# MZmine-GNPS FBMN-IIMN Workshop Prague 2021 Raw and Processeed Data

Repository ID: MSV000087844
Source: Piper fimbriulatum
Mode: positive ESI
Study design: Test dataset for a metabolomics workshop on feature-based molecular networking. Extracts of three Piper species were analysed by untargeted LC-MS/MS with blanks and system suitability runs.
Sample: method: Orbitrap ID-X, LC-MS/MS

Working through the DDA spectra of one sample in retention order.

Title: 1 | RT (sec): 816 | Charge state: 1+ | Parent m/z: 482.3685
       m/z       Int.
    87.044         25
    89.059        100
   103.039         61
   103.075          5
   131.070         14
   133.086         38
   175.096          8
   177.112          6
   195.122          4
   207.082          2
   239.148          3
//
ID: C24H52NO8+; most likely C24H48O8 as [M+NH4]+. No structure assigned. Likely class: Carboxylic acids and derivatives.
Peak formulas, by exact mass: m/z 177.112 C8H17O4+ | m/z 175.096 C8H15O4+ | m/z 133.086 C6H13O3+ | m/z 131.070 C6H11O3+ | m/z 103.075 C5H11O2+ | m/z 103.039 C4H7O3+ | m/z 89.059 C4H9O2+ | m/z 87.044 C4H7O2+

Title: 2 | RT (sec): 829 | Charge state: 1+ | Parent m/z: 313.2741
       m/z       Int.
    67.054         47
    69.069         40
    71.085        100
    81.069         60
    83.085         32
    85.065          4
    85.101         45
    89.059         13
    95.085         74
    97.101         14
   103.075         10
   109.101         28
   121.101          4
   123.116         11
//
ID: Ion formula C19H37O3+; adduct and structure open. Likely class: Glycerolipids.
Peak formulas, by exact mass: m/z 123.116 C9H15+ | m/z 121.101 C9H13+ | m/z 109.101 C8H13+ | m/z 103.075 C5H11O2+ | m/z 97.101 C7H13+ | m/z 95.085 C7H11+ | m/z 85.101 C6H13+ | m/z 85.065 C5H9O+ | m/z 83.085 C6H11+ | m/z 81.069 C6H9+ | m/z 71.085 C5H11+ | m/z 69.069 C5H9+ | m/z 67.054 C5H7+

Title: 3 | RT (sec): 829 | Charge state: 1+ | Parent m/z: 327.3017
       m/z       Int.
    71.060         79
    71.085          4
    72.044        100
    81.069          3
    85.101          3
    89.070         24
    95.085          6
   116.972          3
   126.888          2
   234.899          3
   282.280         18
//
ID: C19H39N2O2+; most likely C19H38N2O2 as [M+H]+. No structure assigned.
Chance of each structure for C19H38N2O2 [M+H]+: 0.07 CCCCCCCCCCCCCCCC(=O)NCCNC=O (in silico) | 0.04 N-(3-amino-3-oxopropyl)hexadecanamide, CCCCCCCCCCCCCCCC(=O)NCCC(N)=O | 0.89 something else
Peak formulas, by exact mass: m/z 282.280 C18H36NO+ (loss of CH3NO) | m/z 95.085 C7H11+ | m/z 89.070 C3H9N2O+ | m/z 72.044 C3H6NO+ | m/z 71.085 C5H11+ | m/z 71.060 C3H7N2+

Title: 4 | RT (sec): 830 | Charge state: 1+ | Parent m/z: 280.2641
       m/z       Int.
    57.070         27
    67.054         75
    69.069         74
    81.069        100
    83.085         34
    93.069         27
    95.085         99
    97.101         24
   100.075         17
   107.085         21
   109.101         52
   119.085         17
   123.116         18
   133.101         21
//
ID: Ion formula C18H34NO+; adduct and structure open. Likely class: Fatty Acyls.
Peak formulas, by exact mass: m/z 133.101 C10H13+ | m/z 123.116 C9H15+ | m/z 119.085 C9H11+ | m/z 109.101 C8H13+ | m/z 107.085 C8H11+ | m/z 100.075 C5H10NO+ | m/z 97.101 C7H13+ | m/z 95.085 C7H11+ | m/z 93.069 C7H9+ | m/z 83.085 C6H11+ | m/z 81.069 C6H9+ | m/z 69.069 C5H9+ | m/z 67.054 C5H7+ | m/z 57.070 C4H9+

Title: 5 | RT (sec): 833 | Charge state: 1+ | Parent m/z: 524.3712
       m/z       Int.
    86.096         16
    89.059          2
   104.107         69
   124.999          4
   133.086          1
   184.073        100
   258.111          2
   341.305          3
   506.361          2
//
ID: lysophosphatidylcholine; LPC 18:0; C26H54NO7P; [M+H]+.
Peak formulas, by exact mass: m/z 184.073 C5H15NO4P+ | m/z 124.999 C2H6O4P+ | m/z 104.107 C5H14NO+ | m/z 86.096 C5H12N+

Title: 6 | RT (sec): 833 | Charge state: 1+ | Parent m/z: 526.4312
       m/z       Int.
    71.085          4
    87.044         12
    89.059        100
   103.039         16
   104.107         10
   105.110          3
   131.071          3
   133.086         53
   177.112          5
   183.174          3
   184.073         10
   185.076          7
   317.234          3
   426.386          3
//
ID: C27H60NO8+; most likely C27H56O8 as [M+NH4]+. No structure assigned. Likely class: Organooxygen compounds.
Chance of each structure for C27H56O8 [M+NH4]+: 0.53 CCCCCCCCCCCCCOCCOCCOCCOCCOCCOCCOCCO | 0.47 something else
Peak formulas, by exact mass: m/z 184.073 C9H12O4+• | m/z 103.039 C4H7O3+ | m/z 87.044 C4H7O2+

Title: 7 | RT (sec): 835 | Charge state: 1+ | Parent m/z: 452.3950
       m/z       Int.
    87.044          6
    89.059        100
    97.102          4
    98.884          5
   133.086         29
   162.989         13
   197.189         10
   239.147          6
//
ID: C24H54NO6+; most likely C24H50O6 as [M+NH4]+. No structure assigned. Likely class: Organooxygen compounds.
Chance of each structure for C24H50O6 [M+NH4]+: 0.63 CCCCCCCCCCCCCCOCCOCCOCCOCCOCCO | 0.37 something else
Peak formulas, by exact mass: m/z 197.189 C13H25O+ | m/z 87.044 C4H7O2+

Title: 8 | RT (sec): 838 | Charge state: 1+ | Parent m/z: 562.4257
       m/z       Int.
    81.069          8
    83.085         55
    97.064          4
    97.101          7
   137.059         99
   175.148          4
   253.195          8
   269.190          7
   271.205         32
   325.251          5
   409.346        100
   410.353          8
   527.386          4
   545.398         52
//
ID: Ion formula C37H56NO3+; adduct and structure open.
Peak formulas, by exact mass: m/z 545.398 C37H53O3+ (loss of NH3) | m/z 527.386 C37H51O2+ (loss of H2O + NH3) | m/z 409.346 C29H45O+ | m/z 325.251 C23H33O+ | m/z 271.205 C19H27O+ | m/z 269.190 C19H25O+ | m/z 253.195 C19H25+ | m/z 175.148 C13H19+ | m/z 137.059 C8H9O2+ | m/z 97.101 C7H13+ | m/z 97.064 C6H9O+ | m/z 83.085 C6H11+ | m/z 81.069 C6H9+

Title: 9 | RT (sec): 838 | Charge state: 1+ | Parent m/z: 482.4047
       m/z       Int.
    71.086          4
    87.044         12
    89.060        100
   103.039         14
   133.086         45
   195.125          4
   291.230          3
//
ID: C25H56NO7+; most likely C25H52O7 as [M+NH4]+. No structure assigned. Likely class: Organooxygen compounds.
Chance of each structure for C25H52O7 [M+NH4]+: 0.51 CCCCCCCCCCCCCOCCOCCOCCOCCOCCOCCO | 0.04 CC(C)CCCCCCCCCCOCCOCCOCCOCCOCCOCCO | 0.45 something else
Peak formulas, by exact mass: m/z 103.039 C4H7O3+ | m/z 87.044 C4H7O2+ | m/z 71.086 C5H11+

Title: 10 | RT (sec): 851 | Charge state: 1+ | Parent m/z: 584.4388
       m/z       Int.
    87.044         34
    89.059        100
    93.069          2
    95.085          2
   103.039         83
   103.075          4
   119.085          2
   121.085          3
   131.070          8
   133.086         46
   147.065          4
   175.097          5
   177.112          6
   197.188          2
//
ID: C29H62NO10+; most likely C29H58O10 as [M+NH4]+. No structure assigned. Likely class: Carboxylic acids and derivatives.
Chance of each structure for C29H58O10 [M+NH4]+: 0.24 CCCCCCCCCCCCCOCCOCCOCCOCCOCCOCCOCCOCC(=O)O | 0.76 something else
Peak formulas, by exact mass: m/z 177.112 C8H17O4+ | m/z 147.065 C6H11O4+ | m/z 133.086 C6H13O3+ | m/z 131.070 C6H11O3+ | m/z 103.039 C4H7O3+ | m/z 89.059 C4H9O2+ | m/z 87.044 C4H7O2+

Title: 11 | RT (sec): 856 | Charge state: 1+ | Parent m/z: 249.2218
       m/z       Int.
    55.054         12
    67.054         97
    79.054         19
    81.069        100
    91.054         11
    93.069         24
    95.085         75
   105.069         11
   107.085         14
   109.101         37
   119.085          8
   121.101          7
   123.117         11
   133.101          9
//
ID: Ion formula C17H29O+; adduct and structure open.
Peak formulas, by exact mass: m/z 133.101 C10H13+ | m/z 123.117 C9H15+ | m/z 121.101 C9H13+ | m/z 119.085 C9H11+ | m/z 109.101 C8H13+ | m/z 107.085 C8H11+ | m/z 105.069 C8H9+ | m/z 95.085 C7H11+ | m/z 93.069 C7H9+ | m/z 91.054 C7H7+ | m/z 81.069 C6H9+ | m/z 79.054 C6H7+ | m/z 67.054 C5H7+ | m/z 55.054 C4H7+

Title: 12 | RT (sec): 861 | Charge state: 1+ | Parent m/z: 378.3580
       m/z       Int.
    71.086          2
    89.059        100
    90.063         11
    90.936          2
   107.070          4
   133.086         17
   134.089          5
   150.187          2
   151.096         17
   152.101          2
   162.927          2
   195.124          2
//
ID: C21H48NO4+; most likely C21H44O4 as [M+NH4]+. No structure assigned. Likely class: Organooxygen compounds.
Chance of each structure for C21H44O4 [M+NH4]+: 0.48 2-[2-(2-pentadecoxyethoxy)ethoxy]ethanol, CCCCCCCCCCCCCCCOCCOCCOCCO | 0.52 something else
Peak formulas, by exact mass: m/z 151.096 C6H15O4+ | m/z 107.070 C4H11O3+
